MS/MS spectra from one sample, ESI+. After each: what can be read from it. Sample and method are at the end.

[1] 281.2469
55.054 40 C4H7+
57.070 34 C4H9+
67.054 57 C5H7+
69.070 100 C5H9+
71.085 22 C5H11+
81.070 96 C6H9+
83.085 96 C6H11+
93.070 30 C7H9+
95.085 99 C7H11+
96.089 22
97.065 18 C6H9O+
97.101 97 C7H13+
105.070 18 C8H9+
107.085 32 C8H11+
109.101 54 C8H13+
111.117 40 C8H15+
119.085 29 C9H11+
121.101 40 C9H13+
123.116 32 C9H15+
133.101 33 C10H13+
135.116 28 C10H15+
147.117 31 C11H15+
149.132 30 C11H17+
161.132 30
163.148 18 C12H19+
245.080 28
245.226 47 C18H29+ (loss of 2 H2O)
263.236 39 C18H31O+ (loss of H2O)
Composition C18H33O2+; not identified further. Class: Fatty Acyls. Elutes at 6.7 min.

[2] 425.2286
69.070 3 C5H9+
71.085 2
81.070 7 C6H9+
83.010 5 C2H4NaO2+
83.085 2 C6H11+
93.070 2
95.085 5 C7H11+
97.028 2
105.070 2 C8H9+
107.085 3 C8H11+
109.101 3 C8H13+
119.085 2 C9H11+
121.101 2 C9H13+
123.116 2
133.101 3 C10H13+
147.116 2 C11H15+
173.095 2 C12H13O+
177.052 40 C8H10NaO3+
178.055 2
189.163 2 C14H21+
227.143 2
271.166 27 C16H24NaO2+
272.170 3
311.201 2
365.207 50 C22H30NaO3+ (loss of C2H4O2)
366.211 7
407.301 3
425.228 100 C24H34NaO5+ (precursor)
C24H34NaO5+; most likely C24H34O5 as [M+Na]+. No structure assigned. Elutes at 6.5 min.

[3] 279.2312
55.054 5 C4H7+
67.054 72 C5H7+
69.070 10 C5H9+
79.054 5 C6H7+
81.070 100 C6H9+
83.085 7 C6H11+
93.070 11 C7H9+
95.085 95 C7H11+
107.085 11 C8H11+
109.101 39 C8H13+
119.085 5 C9H11+
121.101 11 C9H13+
123.116 23 C9H15+
131.085 7 C10H11+
135.117 10 C10H15+
137.132 18 C10H17+
149.132 7 C11H17+
151.148 6 C11H19+
159.116 6
173.132 10
187.148 5
209.153 5 C13H21O2+ (loss of C5H10)
217.085 5
219.065 14
243.064 5
261.075 5
261.221 5 C18H29O+ (loss of H2O)
279.231 31 C18H31O2+ (precursor)
Composition C18H31O2+; not identified further. Class: Fatty Acyls. Elutes at 6.6 min.

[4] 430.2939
107.085 6 C8H11+
109.101 6 C8H13+
121.101 7 C9H13+
145.101 5 C11H13+
147.116 6 C11H15+
157.101 7
161.132 14 C12H17+
163.148 6 C12H19+
170.117 30 C9H16NO2+
182.117 25 C10H16NO2+
196.096 7 C10H14NO3+
196.133 6 C11H18NO2+
213.163 7 C16H21+
214.107 100 C10H16NO4+
215.110 7
225.163 6 C17H21+
231.174 7 C16H23O+
253.194 18
269.189 7
271.205 38
316.226 7 C20H30NO2+
340.226 11 C22H30NO2+ (loss of C4H10O2)
358.236 11 C22H32NO3+ (loss of C4H8O)
394.273 16 C26H36NO2+ (loss of 2 H2O)
411.288 13
412.284 81 C26H38NO3+ (loss of H2O)
413.296 22
430.295 13 C26H40NO4+ (precursor)
[M+H]+ of C26H39NO4; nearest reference CCC(C)c1c(O)c(C(=O)C2C3C(C)CC(C)CC3C=CC2C2(C)OC2C)c(O)n1C, or a close isomer. Elutes at 6.6 min.

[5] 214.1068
57.070 11 C4H9+
69.070 2
81.070 3
85.065 7 C5H9O+
86.096 7 C5H12N+
88.076 4
95.085 3
102.018 2
112.075 2
129.091 2
139.073 2
140.034 4 C6H6NO3+ (loss of C4H10O)
149.940 3
154.086 3
172.096 100 C8H14NO3+ (loss of C2H2O)
173.100 4
196.096 6 C10H14NO3+ (loss of H2O)
214.107 28 C10H16NO4+ (precursor)
Composition C10H16NO4+; not identified further. Possibly formed in the source. Elutes at 6.6 min.

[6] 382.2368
81.070 14 C6H9+
98.023 11 C4H4NO2+
100.039 5 C4H6NO2+
145.101 6 C11H13+
178.086 15 C10H12NO2+
183.116 5 C14H15+
197.132 6 C15H17+
199.148 11 C15H19+
211.147 7 C16H19+
213.163 5 C16H21+
227.143 7 C16H19O+
239.179 18 C18H23+
240.187 6 C18H24+•
241.194 5 C18H25+
258.148 7 C16H20NO2+
270.148 12 C17H20NO2+
279.173 7 C20H23O+
281.189 9 C20H25O+
282.148 6 C18H20NO2+
288.159 6 C17H22NO3+ (loss of C7H10)
296.164 12 C19H22NO2+ (loss of C5H10O)
302.174 13 C18H24NO3+ (loss of C6H8)
307.168 7 C21H23O2+ (loss of C3H9NO)
314.174 23 C19H24NO3+ (loss of C5H8)
338.210 18 C22H28NO2+ (loss of C2H4O)
340.190 11 C21H26NO3+ (loss of C3H6)
364.226 5 C24H30NO2+ (loss of H2O)
382.236 100 C24H32NO3+ (precursor)
Composition C24H32NO3+; not identified further. Elutes at 6.7 min.

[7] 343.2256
67.054 13 C5H7+
81.070 8 C6H9+
95.049 21 C6H7O+
105.070 4 C8H9+
107.085 10 C8H11+
109.101 100 C8H13+
110.104 4
119.085 7 C9H11+
123.044 20 C7H7O2+
125.059 5 C7H9O2+
133.101 8 C10H13+
145.101 11 C11H13+
147.116 11 C11H15+
155.070 14 C8H11O3+
157.101 5 C12H13+
163.075 6 C10H11O2+
187.148 12 C14H19+
189.163 13 C14H21+
201.127 5 C14H17O+
201.163 6 C15H21+
235.132 7 C14H19O3+
261.148 8 C16H21O3+ (loss of C6H10)
283.205 6 C20H27O+ (loss of C2H4O2)
287.164 6 C18H23O3+ (loss of C4H8)
293.189 9 C21H25O+ (loss of CH6O2)
311.200 8 C21H27O2+ (loss of CH4O)
325.215 9 C22H29O2+ (loss of H2O)
343.226 33 C22H31O3+ (precursor)
Composition C22H31O3+; not identified further. Class: Prenol lipids. Elutes at 6.7 min.

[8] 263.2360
57.070 10 C4H9+
67.054 30 C5H7+
69.070 10 C5H9+
71.085 7 C5H11+
79.054 7 C6H7+
81.070 58 C6H9+
83.085 12 C6H11+
93.070 15 C7H9+
95.085 58 C7H11+
97.101 8 C7H13+
105.070 7 C8H9+
107.085 17 C8H11+
109.101 41 C8H13+
119.085 11 C9H11+
121.101 20 C9H13+
123.117 20 C9H15+
133.101 17 C10H13+
135.116 15 C10H15+
137.132 9 C10H17+
147.116 16 C11H15+
149.132 15 C11H17+
161.132 12 C12H17+
163.148 11 C12H19+
175.148 8 C13H19+ (loss of C5H12O)
217.087 7
245.080 8
245.226 40 C18H29+ (loss of H2O)
263.236 100 C18H31O+ (precursor)
Composition C18H31O+; not identified further. Class: Fatty Acyls. Elutes at 6.7 min.

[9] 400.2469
79.054 9 C6H7+
81.070 13 C6H9+
84.044 15 C4H6NO+
93.070 9 C7H9+
95.085 9 C7H11+
105.070 22 C8H9+
107.085 19 C8H11+
109.101 8 C8H13+
119.085 9 C9H11+
121.101 7 C9H13+
131.085 7 C10H11+
145.101 29 C11H13+
152.034 9 C7H6NO3+
152.070 7 C8H10NO2+
156.065 7 C7H10NO3+
159.116 14 C12H15+
163.148 7 C12H19+
173.132 7 C13H17+
178.086 20 C10H12NO2+
182.081 8 C9H12NO3+
188.055 12
196.096 42 C10H14NO3+
201.163 100 C15H21+
202.167 9
229.195 9
332.185 7 C19H26NO4+ (loss of C5H8)
382.237 20 C24H32NO3+ (loss of H2O)
400.247 34 C24H34NO4+ (precursor)
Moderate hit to Altersetin, CC=CC=CC1C=CC2CC(C)CCC2C1(C)C(O)=C1C(=O)C(C(C)O)N=C1O; C24H33NO4 as [M+H]+. The formula is firmer than the structure. The isomer CC=CC=CC1C=CC2CC(C)CCC2C1(C)C(=O)c1c(O)[nH]c(C(C)O)c1O fits about as well. Belongs to Organoheterocyclic compounds / Pyrrolines. Elutes at 6.6 min.

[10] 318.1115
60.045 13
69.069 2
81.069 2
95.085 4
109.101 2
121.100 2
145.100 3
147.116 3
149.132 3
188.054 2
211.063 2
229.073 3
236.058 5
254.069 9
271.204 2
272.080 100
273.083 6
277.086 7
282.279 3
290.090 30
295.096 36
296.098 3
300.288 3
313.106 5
Not annotated. Elutes at 6.5 min.

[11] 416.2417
58.065 37 C3H8N+
69.070 29 C5H9+
81.070 21 C6H9+
85.065 14 C5H9O+
95.085 15 C7H11+
97.065 20 C6H9O+
107.085 16 C8H11+
109.065 15 C7H9O+
119.085 44 C9H11+
134.096 24 C9H12N+
143.083 15
145.101 14 C11H13+
147.116 18 C11H15+
159.116 48 C12H15+
161.132 51 C12H17+
173.132 21 C13H17+
188.055 21 C7H10NO5+
199.147 20 C15H19+
200.091 41 C9H14NO4+
255.210 39 C19H27+
271.205 24 C19H27O+
273.221 100 C19H29O+
274.224 31
335.188 16 C22H25NO2+•
370.236 15 C23H32NO3+ (loss of CH2O2)
398.229 16
398.268 29
416.239 22 C24H34NO5+ (precursor)
C24H34NO5+; most likely C24H33NO5 as [M+H]+. No structure assigned. Elutes at 6.5 min.

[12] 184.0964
67.054 2 C5H7+
69.033 2
72.081 4 C4H10N+
81.070 6 C6H9+
83.049 2 C5H7O+
93.070 3 C7H9+ (loss of C2H5NO3)
97.065 4 C6H9O+ (loss of C3H5NO2)
107.049 1
111.080 3 C7H11O+ (loss of C2H3NO2)
113.107 2
114.091 2
121.065 4 C8H9O+ (loss of CH5NO2)
121.101 5
123.116 2
124.075 3 C7H10NO+ (loss of C2H4O2)
125.023 2
125.059 30 C7H9O2+ (loss of C2H5NO)
138.091 1
139.075 40 C8H11O2+ (loss of CH3NO)
140.078 2
141.054 7 C7H9O3+ (loss of C2H5N)
142.049 4 C6H8NO3+ (loss of C3H6)
142.086 4 C7H12NO2+ (loss of C2H2O)
157.086 6 C8H13O3+ (loss of HCN)
166.086 11 C9H12NO2+ (loss of H2O)
167.070 23 C9H11O3+ (loss of NH3)
167.106 4
184.096 100 C9H14NO3+ (precursor)
C9H14NO3+; most likely C9H13NO3 as [M+H]+. No structure assigned. Elutes at 6.7 min.
Chance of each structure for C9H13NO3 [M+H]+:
3-Aipta, CC(=O)C1=C(O)C(C(C)C)NC1=O (0.15)
none of these (0.85)

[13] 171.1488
55.054 4 C4H7+
57.070 4 C4H9+
67.054 5 C5H7+
69.070 4 C5H9+
72.044 38 C3H6NO+ (loss of C6H13N)
72.081 3 C4H10N+ (loss of C5H9NO)
81.070 4 C6H9+ (loss of C3H10N2O)
83.085 13 C6H11+ (loss of C3H8N2O)
84.044 12 C4H6NO+ (loss of C5H13N)
85.028 2
89.071 74 C3H9N2O+ (loss of C6H10)
93.070 2
97.064 3
100.112 35 C6H14N+ (loss of C3H5NO)
102.018 3
107.085 4 C8H11+ (loss of CH8N2O)
109.101 7 C8H13+ (loss of CH6N2O)
111.044 6
111.080 3 C7H11O+ (loss of C2H8N2)
125.060 4
125.096 3
130.050 18
142.146 8
143.085 2
148.977 5
153.054 3
153.090 4
171.149 100 C9H19N2O+ (precursor)
C9H19N2O+; most likely C9H18N2O as [M+H]+. No structure assigned. Elutes at 6.6 min.
Chance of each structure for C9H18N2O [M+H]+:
3-Cyclohexyl-1,1-dimethylurea, CN(C)C(=O)NC1CCCCC1 (0.14)
none of these (0.86)

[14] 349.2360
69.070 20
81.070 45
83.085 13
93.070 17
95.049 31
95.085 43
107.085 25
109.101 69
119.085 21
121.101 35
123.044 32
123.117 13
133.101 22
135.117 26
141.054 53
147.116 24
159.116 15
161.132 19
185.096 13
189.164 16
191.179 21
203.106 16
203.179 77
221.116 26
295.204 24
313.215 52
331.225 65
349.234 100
Unknown. Elutes at 6.6 min.

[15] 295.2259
55.054 6 C4H7+
67.054 17 C5H7+
69.070 8 C5H9+
71.085 43 C5H11+
79.054 18 C6H7+
81.070 30 C6H9+
83.085 8 C6H11+
91.054 11 C7H7+
93.070 38 C7H9+
95.085 24 C7H11+
97.064 6 C6H9O+
99.080 37 C6H11O+
105.070 10 C8H9+
107.085 24 C8H11+
109.101 9 C8H13+
119.085 10 C9H11+
121.101 30 C9H13+
133.101 10 C10H13+
135.116 38 C10H15+
137.096 7 C9H13O+
147.116 6 C11H15+
149.132 10 C11H17+
151.111 14 C10H15O+
161.132 12 C12H17+
163.111 5 C11H15O+
179.143 100 C12H19O+
180.146 8
277.215 33 C18H29O2+ (loss of H2O)
[M+H]+ of FA 18:3;O, C18H30O3; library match, given at the level the spectrum supports. Only the carbons, unsaturation and extra oxygens of the chain are known. Class: fatty acid. Elutes at 6.7 min.

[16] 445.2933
95.084 3
119.085 3
121.064 4 C8H9O+
123.080 6 C8H11O+
133.101 3
145.101 4 C11H13+
161.096 3
173.096 3
201.163 4
203.142 7 C14H19O+
219.174 7 C15H23O+
295.204 4
313.215 24 C21H29O2+
314.218 3
341.210 6 C22H29O3+
351.231 3
367.261 3
370.036 3
381.277 3
391.262 18 C27H35O2+ (loss of 3 H2O)
392.265 3
401.189 4
409.272 100 C27H37O3+ (loss of 2 H2O)
410.276 18
427.053 6
427.282 26 C27H39O4+ (loss of H2O)
428.285 6
445.294 33 C27H41O5+ (precursor)
Composition C27H41O5+; not identified further. Elutes at 6.7 min.

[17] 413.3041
67.054 4 C5H7+
81.070 4 C6H9+
85.065 7 C5H9O+
107.085 9 C8H11+
109.101 10 C8H13+
113.059 6 C6H9O2+
121.101 15 C9H13+
131.085 4
133.101 9 C10H13+
143.085 4 C11H11+
145.101 8 C11H13+
147.116 13 C11H15+
157.101 24 C12H13+
159.116 14 C12H15+
171.116 7 C13H15+
175.111 8 C12H15O+
197.132 6 C15H17+
211.148 5 C16H19+
214.107 5
253.194 69 C19H25+
254.198 9
255.231 7 C16H31O2+
271.205 100 C19H27O+
272.208 13
273.182 12
312.289 10
355.262 7 C24H35O2+ (loss of C3H6O)
413.303 28 C27H41O3+ (precursor)
Composition C27H41O3+; not identified further. Class: Steroids and steroid derivatives. Elutes at 6.7 min.

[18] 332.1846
68.997 9 C3HO2+
81.070 17 C6H9+
84.044 16 C4H6NO+
95.085 9 C7H11+
100.039 8 C4H6NO2+
102.055 25 C4H8NO2+
107.085 16 C8H11+
109.101 10 C8H13+
121.101 10 C9H13+
126.018 10 C5H4NO3+
126.055 8 C6H8NO2+
133.101 14 C10H13+
135.117 10 C10H15+
144.065 14 C6H10NO3+
147.116 18 C11H15+
152.034 45 C7H6NO3+
156.065 9 C7H10NO3+
161.132 17 C12H17+
163.148 100 C12H19+
170.044 32 C7H8NO4+
188.055 90
189.127 16 C13H17O+
270.149 8 C17H20NO2+ (loss of C2H6O2)
288.158 11 C17H22NO3+ (loss of C2H4O)
291.063 8
304.190 58 C18H26NO3+ (loss of CO)
314.174 18 C19H24NO3+ (loss of H2O)
332.185 100 C19H26NO4+ (precursor)
Composition C19H26NO4+; not identified further. Elutes at 6.7 min.

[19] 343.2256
60.044 9
67.054 16 C5H7+
81.070 8 C6H9+
88.075 6
95.049 22 C6H7O+
105.070 5 C8H9+
107.085 10 C8H11+
109.101 100 C8H13+
110.104 5
119.085 7 C9H11+
123.044 20 C7H7O2+
125.059 4 C7H9O2+
133.101 9 C10H13+
145.101 11 C11H13+
147.116 12 C11H15+
155.070 14 C8H11O3+
157.101 4 C12H13+
187.148 10 C14H19+
189.163 11 C14H21+
201.127 5 C14H17O+
235.132 5 C14H19O3+
261.148 7 C16H21O3+ (loss of C6H10)
283.205 4 C20H27O+ (loss of C2H4O2)
287.163 5 C18H23O3+ (loss of C4H8)
293.189 7 C21H25O+ (loss of CH6O2)
311.200 7 C21H27O2+ (loss of CH4O)
325.215 7 C22H29O2+ (loss of H2O)
343.226 21 C22H31O3+ (precursor)
Composition C22H31O3+; not identified further. Class: Prenol lipids. Elutes at 6.5 min.

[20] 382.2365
81.070 14 C6H9+
95.085 5 C7H11+
98.023 11 C4H4NO2+
145.101 7 C11H13+
178.086 14 C10H12NO2+
197.132 6 C15H17+
199.148 10 C15H19+
211.147 6 C16H19+
213.163 5 C16H21+
227.143 6 C16H19O+
229.156 5
239.179 19 C18H23+
240.186 6 C18H24+•
241.194 5 C18H25+
258.148 8 C16H20NO2+
270.148 13 C17H20NO2+
279.174 8 C20H23O+
281.189 8 C20H25O+
282.148 5 C18H20NO2+
288.159 6 C17H22NO3+ (loss of C7H10)
296.164 13 C19H22NO2+ (loss of C5H10O)
302.174 14 C18H24NO3+ (loss of C6H8)
307.168 6 C21H23O2+ (loss of C3H9NO)
314.174 22 C19H24NO3+ (loss of C5H8)
338.211 17 C22H28NO2+ (loss of C2H4O)
340.189 10 C21H26NO3+ (loss of C3H6)
364.226 5 C24H30NO2+ (loss of H2O)
382.236 100 C24H32NO3+ (precursor)
Composition C24H32NO3+; not identified further. Elutes at 6.5 min.

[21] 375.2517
69.070 38 C5H9+
81.070 25 C6H9+
95.049 25 C6H7O+
95.085 36 C7H11+
105.070 21 C8H9+
107.085 29 C8H11+
109.101 100 C8H13+
119.085 30 C9H11+
121.101 28 C9H13+
123.044 44 C7H7O2+
125.059 47 C7H9O2+
133.101 29 C10H13+
135.116 22 C10H15+
145.101 33 C11H13+
147.116 29 C11H15+
153.054 71 C8H9O3+
157.101 21 C12H13+
159.116 23 C12H15+
187.147 25 C14H19+
189.163 85 C14H21+
201.127 23 C14H17O+
201.163 35 C15H21+
265.194 25 C20H25+
283.204 25 C20H27O+ (loss of C3H8O3)
293.190 30 C21H25O+ (loss of C2H10O3)
311.199 29 C21H27O2+ (loss of C2H8O2)
325.215 42 C22H29O2+ (loss of CH6O2)
343.225 31 C22H31O3+ (loss of CH4O)
Composition C23H35O4+; not identified further. Class: Prenol lipids. Elutes at 6.7 min.

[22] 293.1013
67.054 5
69.033 3 C4H5O+
79.054 3
81.070 7
83.085 3
93.070 5
95.049 3
95.085 5
107.085 4
109.065 5
109.101 3
121.101 4
137.059 5
149.096 3
197.059 3 C13H9O2+ (loss of C2H8O4)
198.067 3
201.090 9 C13H13O2+ (loss of C2H4O4)
211.075 5 C14H11O2+ (loss of CH6O4)
213.091 6 C14H13O2+ (loss of CH4O4)
229.085 26 C14H13O3+ (loss of CH2O2 + H2O)
231.101 5 C14H15O3+ (loss of CH2O3)
239.070 9 C15H11O3+ (loss of 3 H2O)
243.064 3
257.080 100 C15H13O4+ (loss of 2 H2O)
258.084 9
275.091 33 C15H15O5+ (loss of H2O)
275.200 5
293.102 3 C15H17O6+ (precursor)
[M+H]+ of C15H16O6. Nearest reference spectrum Altenuene, Oc1cc(OC)cc2c1C(=O)OC1(C)CC(O)C(O)C=C21; the fit is partial, so an isomer is as likely. Class: Organoheterocyclic compounds > Benzopyrans. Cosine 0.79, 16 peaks. Elutes at 6.5 min.

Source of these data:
Organism: Alternaria
MS platform: Q Exactive
Sample: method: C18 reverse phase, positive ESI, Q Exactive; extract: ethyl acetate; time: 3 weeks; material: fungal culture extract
Project: Chemical and Genetic Fungal Diversity
